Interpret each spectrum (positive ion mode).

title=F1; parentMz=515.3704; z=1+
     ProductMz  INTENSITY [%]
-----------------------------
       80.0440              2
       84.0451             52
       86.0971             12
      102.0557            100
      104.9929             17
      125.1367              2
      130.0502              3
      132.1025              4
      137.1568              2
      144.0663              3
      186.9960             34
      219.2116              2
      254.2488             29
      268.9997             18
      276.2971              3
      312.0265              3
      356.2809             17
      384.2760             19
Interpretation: Ion C27H51N2O7+, likely [M+H]+ of C27H50N2O7; structure open. Likely class: Carboxylic acids and derivatives. RT = 16.5 min.
Annotated peaks: 384.2760 = C21H38NO5+ | 356.2809 = C20H38NO4+ | 254.2488 = C16H32NO+ | 102.0557 = C4H8NO2+ | 86.0971 = C5H12N+ | 84.0451 = C4H6NO+
Candidates for C27H50N2O7 [M+H]+, with the chance of each: CCCCCCCCCCCCCC(O)CC(=O)NC(CCC(=O)O)C(=O)NC(CC(C)C)C(=O)O (in silico): 6% | CCCCCCCCCCCCCC(O)CC(=O)NC(CCC(=O)O)C(=O)NC(C(=O)O)C(C)CC (in silico): 5% | not listed: 89%

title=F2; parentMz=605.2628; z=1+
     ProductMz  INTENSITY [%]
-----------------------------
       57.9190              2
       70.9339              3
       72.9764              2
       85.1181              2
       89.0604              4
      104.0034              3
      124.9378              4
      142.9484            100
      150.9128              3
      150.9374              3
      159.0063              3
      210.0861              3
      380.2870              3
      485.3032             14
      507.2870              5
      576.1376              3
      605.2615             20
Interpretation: No annotation. RT = 16.3 min

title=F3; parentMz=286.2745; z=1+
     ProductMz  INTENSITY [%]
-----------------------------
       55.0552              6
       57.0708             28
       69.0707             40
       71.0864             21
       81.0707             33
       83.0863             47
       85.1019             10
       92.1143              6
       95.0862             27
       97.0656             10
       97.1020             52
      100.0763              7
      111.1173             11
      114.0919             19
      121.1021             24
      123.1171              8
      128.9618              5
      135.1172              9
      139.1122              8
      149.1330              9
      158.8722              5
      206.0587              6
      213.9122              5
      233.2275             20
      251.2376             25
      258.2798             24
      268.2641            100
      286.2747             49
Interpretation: The ion is C17H36NO2+. RT = 16.4 min.
Annotated peaks: 286.2747 = precursor | 268.2641 = C17H34NO+ (H2O lost) | 258.2798 = C16H36NO+ (CO lost) | 251.2376 = C17H31O+ (H2O + NH3 lost) | 233.2275 = C17H29+ (2 H2O + NH3 lost) | 149.1330 = C11H17+ | 139.1122 = C9H15O+ | 135.1172 = C10H15+ | 123.1171 = C9H15+ | 121.1021 = C9H13+ | 111.1173 = C8H15+ | 97.1020 = C7H13+ | 97.0656 = C6H9O+ | 95.0862 = C7H11+ | 85.1019 = C6H13+ | 83.0863 = C6H11+ | 81.0707 = C6H9+ | 71.0864 = C5H11+ | 69.0707 = C5H9+ | 57.0708 = C4H9+ | 55.0552 = C4H7+

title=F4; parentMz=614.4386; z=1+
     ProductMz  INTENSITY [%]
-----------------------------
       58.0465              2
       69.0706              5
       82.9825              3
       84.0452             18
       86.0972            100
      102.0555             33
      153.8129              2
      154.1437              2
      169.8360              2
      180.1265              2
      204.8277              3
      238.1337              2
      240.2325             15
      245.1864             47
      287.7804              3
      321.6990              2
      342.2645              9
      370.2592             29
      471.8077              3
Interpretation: Ion C32H60N3O8+, likely [M+H]+ of C32H59N3O8; structure open. RT = 16.3 min.
Annotated peaks: 370.2592 = C20H36NO5+ | 342.2645 = C19H36NO4+ | 245.1864 = C12H25N2O3+ | 240.2325 = C15H30NO+ | 102.0555 = C4H8NO2+ | 86.0972 = C5H12N+ | 84.0452 = C4H6NO+ | 69.0706 = C5H9+

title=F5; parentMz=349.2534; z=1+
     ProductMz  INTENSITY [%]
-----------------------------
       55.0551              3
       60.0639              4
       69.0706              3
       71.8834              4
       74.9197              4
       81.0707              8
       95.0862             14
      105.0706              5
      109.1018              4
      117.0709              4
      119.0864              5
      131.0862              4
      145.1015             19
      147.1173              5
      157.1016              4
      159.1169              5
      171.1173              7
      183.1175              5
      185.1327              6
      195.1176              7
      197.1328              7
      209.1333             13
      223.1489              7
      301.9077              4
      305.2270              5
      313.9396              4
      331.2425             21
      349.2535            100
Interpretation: Best ion formula, uncertain: C25H33O+. RT = 16.3 min.
Annotated peaks: 349.2535 = precursor | 331.2425 = C25H31+ (H2O lost) | 305.2270 = C23H29+ (C2H4O lost) | 223.1489 = C17H19+ | 209.1333 = C16H17+ | 197.1328 = C15H17+ | 195.1176 = C15H15+ | 185.1327 = C14H17+ | 183.1175 = C14H15+ | 171.1173 = C13H15+ | 159.1169 = C12H15+ | 157.1016 = C12H13+ | 147.1173 = C11H15+ | 145.1015 = C11H13+ | 131.0862 = C10H11+ | 119.0864 = C9H11+ | 117.0709 = C9H9+ | 109.1018 = C8H13+ | 105.0706 = C8H9+ | 95.0862 = C7H11+ | 81.0707 = C6H9+ | 69.0706 = C5H9+ | 55.0551 = C4H7+

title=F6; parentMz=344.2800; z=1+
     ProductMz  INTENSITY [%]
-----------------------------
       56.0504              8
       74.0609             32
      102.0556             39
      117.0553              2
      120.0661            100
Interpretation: The ion is C19H38NO4+. Likely class: Carboxylic acids and derivatives. RT = 16.4 min.
Annotated peaks: 120.0661 = C4H10NO3+ | 102.0556 = C4H8NO2+ | 74.0609 = C3H8NO+ | 56.0504 = C3H6N+

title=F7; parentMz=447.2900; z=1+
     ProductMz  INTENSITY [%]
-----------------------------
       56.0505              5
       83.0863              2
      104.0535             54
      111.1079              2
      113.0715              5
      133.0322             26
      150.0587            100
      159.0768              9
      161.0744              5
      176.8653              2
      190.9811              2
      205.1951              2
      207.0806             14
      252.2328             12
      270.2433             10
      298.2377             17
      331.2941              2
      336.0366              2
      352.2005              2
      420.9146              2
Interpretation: Ion C22H43N2O5S+, likely [M+H]+ of C22H42N2O5S; structure open. Likely class: Carboxylic acids and derivatives. RT = 16.2 min.
Annotated peaks: 270.2433 = C16H32NO2+ | 252.2328 = C16H30NO+ | 161.0744 = C6H13N2OS+ | 159.0768 = C6H11N2O3+ | 150.0587 = C5H12NO2S+ | 133.0322 = C5H9O2S+ | 113.0715 = C5H9N2O+ | 104.0535 = C4H10NS+ | 56.0505 = C3H6N+
Candidates for C22H42N2O5S [M+H]+, with the chance of each: CCCCCCCCCCCCC(O)CC(=O)NCC(=O)NC(CCSC)C(=O)O (in silico): 24% | not listed: 76%

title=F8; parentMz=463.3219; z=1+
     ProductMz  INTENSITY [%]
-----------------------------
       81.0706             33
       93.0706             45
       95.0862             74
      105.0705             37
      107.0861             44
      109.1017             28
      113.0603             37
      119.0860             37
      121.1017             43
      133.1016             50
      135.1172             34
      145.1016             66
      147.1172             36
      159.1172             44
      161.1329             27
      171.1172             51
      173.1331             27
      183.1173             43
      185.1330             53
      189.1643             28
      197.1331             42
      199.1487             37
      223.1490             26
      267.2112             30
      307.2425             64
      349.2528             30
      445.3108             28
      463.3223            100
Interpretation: Best ion formula, uncertain: C31H43O3+. RT = 16.4 min.
Annotated peaks: 463.3223 = precursor | 445.3108 = C31H41O2+ (H2O lost) | 307.2425 = C23H31+ | 267.2112 = C20H27+ | 223.1490 = C17H19+ | 199.1487 = C15H19+ | 197.1331 = C15H17+ | 189.1643 = C14H21+ | 185.1330 = C14H17+ | 183.1173 = C14H15+ | 173.1331 = C13H17+ | 171.1172 = C13H15+ | 161.1329 = C12H17+ | 159.1172 = C12H15+ | 147.1172 = C11H15+ | 145.1016 = C11H13+ | 135.1172 = C10H15+ | 133.1016 = C10H13+ | 121.1017 = C9H13+ | 119.0860 = C9H11+ | 113.0603 = C6H9O2+ | 109.1017 = C8H13+ | 107.0861 = C8H11+ | 105.0705 = C8H9+ | 95.0862 = C7H11+ | 93.0706 = C7H9+ | 81.0706 = C6H9+

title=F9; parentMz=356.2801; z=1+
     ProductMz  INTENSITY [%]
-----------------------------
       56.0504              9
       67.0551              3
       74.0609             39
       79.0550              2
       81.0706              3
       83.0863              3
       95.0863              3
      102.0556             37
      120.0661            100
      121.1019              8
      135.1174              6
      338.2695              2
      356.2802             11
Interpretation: FA 16:1 amide of threonine, C20H37NO4, [M+H]+ (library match). The spectrum does not separate it from FA 16:1 amide of homoserine. (N-acyl amide). RT = 16.5 min.
Annotated peaks: 356.2802 = precursor | 338.2695 = C20H36NO3+ (H2O lost) | 135.1174 = C10H15+ | 121.1019 = C9H13+ | 120.0661 = C4H10NO3+ | 102.0556 = C4H8NO2+ | 95.0863 = C7H11+ | 83.0863 = C6H11+ | 81.0706 = C6H9+ | 79.0550 = C6H7+ | 74.0609 = C3H8NO+ | 67.0551 = C5H7+ | 56.0504 = C3H6N+

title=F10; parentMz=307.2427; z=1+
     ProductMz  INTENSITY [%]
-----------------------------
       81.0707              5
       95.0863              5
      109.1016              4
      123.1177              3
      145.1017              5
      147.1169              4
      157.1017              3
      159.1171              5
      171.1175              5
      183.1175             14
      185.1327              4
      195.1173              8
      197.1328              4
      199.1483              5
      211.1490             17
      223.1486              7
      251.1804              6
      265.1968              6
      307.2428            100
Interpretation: The ion is C23H31+. May be an in-source fragment of F8. RT = 16.4 min.
Annotated peaks: 307.2428 = precursor | 265.1968 = C20H25+ (C3H6 lost) | 251.1804 = C19H23+ (C4H8 lost) | 223.1486 = C17H19+ (C6H12 lost) | 211.1490 = C16H19+ (C7H12 lost) | 199.1483 = C15H19+ | 197.1328 = C15H17+ | 195.1173 = C15H15+ | 185.1327 = C14H17+ | 183.1175 = C14H15+ | 171.1175 = C13H15+ | 159.1171 = C12H15+ | 157.1017 = C12H13+ | 147.1169 = C11H15+ | 145.1017 = C11H13+ | 123.1177 = C9H15+ | 109.1016 = C8H13+ | 95.0863 = C7H11+ | 81.0707 = C6H9+

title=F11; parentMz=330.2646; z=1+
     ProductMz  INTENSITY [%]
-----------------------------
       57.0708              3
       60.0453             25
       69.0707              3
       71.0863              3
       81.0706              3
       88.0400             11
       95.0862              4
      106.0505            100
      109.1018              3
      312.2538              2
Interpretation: Ion C18H36NO4+, likely [M+H]+ of C18H35NO4; structure open. Likely class: Carboxylic acids and derivatives. RT = 16.3 min.
Annotated peaks: 106.0505 = C3H8NO3+ | 95.0862 = C7H11+ | 88.0400 = C3H6NO2+ | 60.0453 = C2H6NO+

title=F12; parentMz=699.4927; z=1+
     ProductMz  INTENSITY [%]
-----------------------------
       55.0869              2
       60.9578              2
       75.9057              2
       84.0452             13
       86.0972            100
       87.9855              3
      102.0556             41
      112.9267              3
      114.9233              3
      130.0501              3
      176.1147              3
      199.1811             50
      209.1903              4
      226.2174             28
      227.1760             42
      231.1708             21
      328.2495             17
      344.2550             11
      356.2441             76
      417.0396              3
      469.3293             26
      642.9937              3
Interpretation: Ion C36H67N4O9+, likely [M+H]+ of C36H66N4O9; structure open. Likely class: Carboxylic acids and derivatives. RT = 16.6 min.
Annotated peaks: 469.3293 = C25H45N2O6+ | 356.2441 = C19H34NO5+ | 344.2550 = C17H34N3O4+ | 328.2495 = C18H34NO4+ | 231.1708 = C11H23N2O3+ | 227.1760 = C12H23N2O2+ | 226.2174 = C14H28NO+ | 199.1811 = C11H23N2O+ | 102.0556 = C4H8NO2+ | 86.0972 = C5H12N+ | 84.0452 = C4H6NO+
Candidates for C36H66N4O9 [M+H]+, with the chance of each: CCC(C)CCCCCCCC(O)CC(=O)NC(CCC(=O)O)C(=O)NC(CC(C)C)C(=O)NC(CC(C)C)C(=O)NC(C(=O)O)C(C)C (in silico): 10% | CCCCCCCCCCCC(O)CC(=O)NC(CCC(=O)O)C(=O)NC(CC(C)C)C(=O)NC(CC(C)C)C(=O)NC(C(=O)O)C(C)C (in silico): 7% | not listed: 83%

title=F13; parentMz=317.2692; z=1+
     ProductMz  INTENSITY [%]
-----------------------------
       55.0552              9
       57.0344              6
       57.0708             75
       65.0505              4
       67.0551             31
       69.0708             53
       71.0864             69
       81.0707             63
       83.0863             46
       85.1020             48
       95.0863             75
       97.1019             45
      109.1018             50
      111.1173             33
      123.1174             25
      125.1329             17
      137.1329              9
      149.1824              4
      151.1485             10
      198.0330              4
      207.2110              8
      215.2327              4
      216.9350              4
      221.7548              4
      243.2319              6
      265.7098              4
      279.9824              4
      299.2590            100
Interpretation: [M+H]+ of MG 15:0, C18H36O4. RT = 16.4 min.
Annotated peaks: 299.2590 = C18H35O3+ (H2O lost) | 243.2319 = C15H31O2+ (C3H6O2 lost) | 207.2110 = C15H27+ | 151.1485 = C11H19+ | 137.1329 = C10H17+ | 125.1329 = C9H17+ | 123.1174 = C9H15+ | 111.1173 = C8H15+ | 109.1018 = C8H13+ | 97.1019 = C7H13+ | 95.0863 = C7H11+ | 85.1020 = C6H13+ | 83.0863 = C6H11+ | 81.0707 = C6H9+ | 71.0864 = C5H11+ | 69.0708 = C5H9+ | 67.0551 = C5H7+ | 57.0708 = C4H9+ | 57.0344 = C3H5O+ | 55.0552 = C4H7+

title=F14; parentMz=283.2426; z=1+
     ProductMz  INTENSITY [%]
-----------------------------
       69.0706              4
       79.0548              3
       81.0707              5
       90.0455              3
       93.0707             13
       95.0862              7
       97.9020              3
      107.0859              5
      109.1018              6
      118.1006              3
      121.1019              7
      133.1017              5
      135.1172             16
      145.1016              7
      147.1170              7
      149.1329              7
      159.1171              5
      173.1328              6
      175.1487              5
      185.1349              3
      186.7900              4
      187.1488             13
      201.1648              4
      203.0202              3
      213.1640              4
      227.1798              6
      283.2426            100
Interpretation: The ion is C21H31+. RT = 16.3 min.
Annotated peaks: 283.2426 = precursor | 227.1798 = C17H23+ (C4H8 lost) | 213.1640 = C16H21+ (C5H10 lost) | 201.1648 = C15H21+ (C6H10 lost) | 187.1488 = C14H19+ (C7H12 lost) | 175.1487 = C13H19+ | 173.1328 = C13H17+ | 159.1171 = C12H15+ | 149.1329 = C11H17+ | 147.1170 = C11H15+ | 145.1016 = C11H13+ | 135.1172 = C10H15+ | 133.1017 = C10H13+ | 121.1019 = C9H13+ | 109.1018 = C8H13+ | 107.0859 = C8H11+ | 95.0862 = C7H11+ | 93.0707 = C7H9+ | 81.0707 = C6H9+ | 79.0548 = C6H7+ | 69.0706 = C5H9+

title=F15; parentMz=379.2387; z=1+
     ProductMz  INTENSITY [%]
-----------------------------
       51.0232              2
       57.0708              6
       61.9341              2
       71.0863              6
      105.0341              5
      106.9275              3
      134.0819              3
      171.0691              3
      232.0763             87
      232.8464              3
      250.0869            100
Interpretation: Best structure, with high confidence: Octocrylene, CCCCC(CC)COC(=O)C(C#N)=C(c1ccccc1)c1ccccc1 (C24H27NO2, [M+NH4]+). Likely class: Benzene and substituted derivatives. RT = 16.3 min.
Annotated peaks: 250.0869 = C16H12NO2+ | 105.0341 = C7H5O+ | 71.0863 = C5H11+ | 57.0708 = C4H9+
Candidates for C24H27NO2 [M+NH4]+, with the chance of each: Octocrylene, CCCCC(CC)COC(=O)C(C#N)=C(c1ccccc1)c1ccccc1: 96% | not listed: 4%

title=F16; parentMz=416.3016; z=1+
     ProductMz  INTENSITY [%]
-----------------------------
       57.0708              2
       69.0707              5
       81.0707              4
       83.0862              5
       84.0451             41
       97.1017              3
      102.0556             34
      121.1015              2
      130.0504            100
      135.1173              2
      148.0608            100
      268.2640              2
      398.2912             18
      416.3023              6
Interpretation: Ion C22H42NO6+, likely [M+H]+ of C22H41NO6; structure open. Likely class: Carboxylic acids and derivatives. RT = 16.4 min.
Annotated peaks: 416.3023 = precursor | 398.2912 = C22H40NO5+ (H2O lost) | 148.0608 = C5H10NO4+ | 130.0504 = C5H8NO3+ | 102.0556 = C4H8NO2+ | 84.0451 = C4H6NO+ | 83.0862 = C6H11+ | 81.0707 = C6H9+ | 69.0707 = C5H9+
Candidates for C22H41NO6 [M+H]+, with the chance of each: CCCCCCCCCCCCCCC(O)CC(=O)NC(CCC(=O)O)C(=O)O (in silico): 19% | not listed: 81%

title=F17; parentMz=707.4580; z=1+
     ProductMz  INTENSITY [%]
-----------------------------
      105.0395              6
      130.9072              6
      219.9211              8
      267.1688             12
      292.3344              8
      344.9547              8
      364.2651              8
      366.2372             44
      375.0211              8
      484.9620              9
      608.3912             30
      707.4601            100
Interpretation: Ion C35H64N4NaO9+, likely [M+Na]+ of C35H64N4O9; structure open. This ion alone may not settle the call. RT = 16.2 min.
Annotated peaks: 707.4601 = precursor | 366.2372 = C17H33N3NaO4+ | 364.2651 = C25H34NO+ | 267.1688 = C12H24N2NaO3+

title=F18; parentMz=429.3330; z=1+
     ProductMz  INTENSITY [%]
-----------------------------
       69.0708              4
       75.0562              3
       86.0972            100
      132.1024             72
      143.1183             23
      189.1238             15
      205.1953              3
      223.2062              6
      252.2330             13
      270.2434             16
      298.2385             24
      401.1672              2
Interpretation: Ion C23H45N2O5+, likely [M+H]+ of C23H44N2O5; structure open. Likely class: Carboxylic acids and derivatives. RT = 16.2 min.
Annotated peaks: 298.2385 = C17H32NO3+ | 270.2434 = C16H32NO2+ | 252.2330 = C16H30NO+ | 223.2062 = C15H27O+ | 189.1238 = C8H17N2O3+ | 143.1183 = C7H15N2O+ | 132.1024 = C6H14NO2+ | 86.0972 = C5H12N+

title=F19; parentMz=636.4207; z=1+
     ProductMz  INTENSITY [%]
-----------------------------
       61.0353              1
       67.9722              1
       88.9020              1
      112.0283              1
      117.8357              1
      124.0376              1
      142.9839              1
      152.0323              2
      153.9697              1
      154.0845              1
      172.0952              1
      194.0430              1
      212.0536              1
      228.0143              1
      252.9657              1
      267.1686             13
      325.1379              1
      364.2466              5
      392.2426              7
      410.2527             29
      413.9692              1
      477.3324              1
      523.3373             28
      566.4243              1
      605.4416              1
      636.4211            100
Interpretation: Ion C32H59N3NaO8+, likely [M+Na]+ of C32H59N3O8; structure open. RT = 16.4 min.
Annotated peaks: 636.4211 = precursor | 523.3373 = C26H48N2NaO7+ | 477.3324 = C25H46N2NaO5+ | 410.2527 = C20H37NNaO6+ | 392.2426 = C20H35NNaO5+ | 325.1379 = C13H22N2NaO6+ | 267.1686 = C12H24N2NaO3+ | 194.0430 = C7H9NNaO4+ | 154.0845 = C6H13NNaO2+ | 152.0323 = C5H7NNaO3+

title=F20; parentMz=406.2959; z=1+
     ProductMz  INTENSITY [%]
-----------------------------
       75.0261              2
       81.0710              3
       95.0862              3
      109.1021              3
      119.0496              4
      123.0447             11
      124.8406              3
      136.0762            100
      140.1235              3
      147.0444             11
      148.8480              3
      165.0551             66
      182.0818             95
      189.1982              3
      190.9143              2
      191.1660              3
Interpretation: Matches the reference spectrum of Tyr-C15:0. Formula C24H39NO4, ion [M+H]+, structure CCCCCCCCCCCCCCC(=O)NC(Cc1ccc(O)cc1)C(=O)O. Chain, branch and double-bond positions are not determined. Class: Organic acids and derivatives > Carboxylic acids and derivatives. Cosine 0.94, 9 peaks. RT = 16.3 min.
Annotated peaks: 182.0818 = C9H12NO3+ | 165.0551 = C9H9O3+ | 147.0444 = C9H7O2+ | 136.0762 = C8H10NO+ | 123.0447 = C7H7O2+ | 119.0496 = C8H7O+ | 109.1021 = C8H13+ | 95.0862 = C7H11+ | 81.0710 = C6H9+

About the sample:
Sample origin: Bacillus amyloliquefaciens
Acquired on: Q Exactive
Preparation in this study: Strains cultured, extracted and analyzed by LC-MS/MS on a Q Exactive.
This injection: strain: GZYCT-4
Project: Tiny Earth JGI strains Batch 1
